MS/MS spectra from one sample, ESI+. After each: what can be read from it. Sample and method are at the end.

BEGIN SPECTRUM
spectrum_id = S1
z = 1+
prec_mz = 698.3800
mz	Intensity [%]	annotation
595.2760	4
323.2074	4
272.1619	7
252.1340	16
197.1278	11
169.1339	20	C9H17N2O+
155.0815	46	C7H11N2O2+
130.0505	5	C5H8NO3+
129.1019	23	C6H13N2O+
127.0870	40	C6H11N2O+
120.0807	4
116.0706	4
115.0866	4
110.0718	12
102.0550	4
101.0714	5
86.0966	35	C5H12N+
84.0809	14	C5H10N+
84.0449	13	C4H6NO+
74.0604	4
72.0812	24	C4H10N+
70.0655	100	C4H8N+
END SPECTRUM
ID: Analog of Gplgiagq (CCC(C)C(NC(=O)CNC(=O)C(CC(C)C)NC(=O)C1CCCN1C(=O)CN)C(=O)NC(C)C(=O)NCC(=O)NC(CCC(N)=O)C(=O)O); mass difference -14.0157, -CH2. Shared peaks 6, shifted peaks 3. Ion C30H52N9O10+, neutral C30H51N9O10. The link is tentative. Retention 166 s.

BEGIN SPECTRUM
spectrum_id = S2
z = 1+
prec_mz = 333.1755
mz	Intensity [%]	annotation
217.0820	14	C8H13N2O5+
201.1233	15	C9H17N2O3+
189.0872	15	C7H13N2O4+
173.1290	26	C8H17N2O2+
171.1495	14	C9H19N2O+
171.0764	10	C7H11N2O3+
159.0920	24	C10H11N2+
159.0768	20	C6H11N2O3+
148.0605	10	C5H10NO4+
147.1130	23	C6H15N2O2+
130.0866	19	C6H12NO2+
129.1023	57	C6H13N2O+
110.0715	12	C5H8N3+
102.0552	12	C4H8NO2+
87.0555	11	C3H7N2O+
86.0966	100	C5H12N+
84.0810	57	C5H10N+
84.0446	18	C4H6NO+
74.0605	15	C3H8NO+
72.0811	95	C4H10N+
70.0655	30	C4H8N+
60.0448	16	C2H6NO+
END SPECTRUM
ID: C13H25N4O6+; most likely C13H24N4O6 as [M+H]+. No structure assigned. (p = 0.93). Retention 24 s.

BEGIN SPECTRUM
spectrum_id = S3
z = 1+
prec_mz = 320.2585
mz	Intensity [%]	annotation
320.2589	100	precursor
302.2444	4
242.9155	3
190.1590	5	C13H20N+
136.1126	21	C9H14N+
109.1012	4	C8H13+
END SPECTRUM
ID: Ion formula C20H34NO2+; adduct and structure open. (p = 1.00). Retention 448 s.
Structure candidates, most likely first: Methyltestosterone, CC12CCC(=O)C=C1CCC1C2CCC2(C)C1CCC2(C)O as [M+NH4]+, p=0.30; CC(=O)C1(CC=C(C)CCCC(C)(C)O)C(=N)CC2C1C2(C)C as [M+H]+, p=0.05; CC=C(C)CC(C)CC(C)C(=O)N1C(=O)C2CCC1(C)C2(C)C as [M+H]+, p=0.03; other, p=0.62

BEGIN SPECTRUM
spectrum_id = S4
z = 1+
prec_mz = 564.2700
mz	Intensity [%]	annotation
279.1341	47	C14H19N2O4+
185.0924	7	C8H13N2O3+
171.1133	9	C8H15N2O2+
143.1180	17	C7H15N2O+
136.0759	7	C8H10NO+
129.1023	23	C6H13N2O+
120.0809	9	C8H10N+
116.0711	4
110.0714	9	C5H8N3+
102.0554	3
86.0967	41	C5H12N+
84.0809	18	C5H10N+
84.0447	14	C4H6NO+
74.0603	8	C3H8NO+
72.0811	20	C4H10N+
70.0655	100	C4H8N+
56.0501	4	C3H6N+
END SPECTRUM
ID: Ion formula C26H38N5O9+; adduct and structure open. (p = 0.92). Retention 156 s.

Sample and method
Sample origin: Mus musculus
MS platform: Q Exactive
Method: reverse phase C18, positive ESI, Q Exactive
Material: duodenum
Extract: methanol-water (1:1)
Study: ABX 3D Mouse Plates 1-16
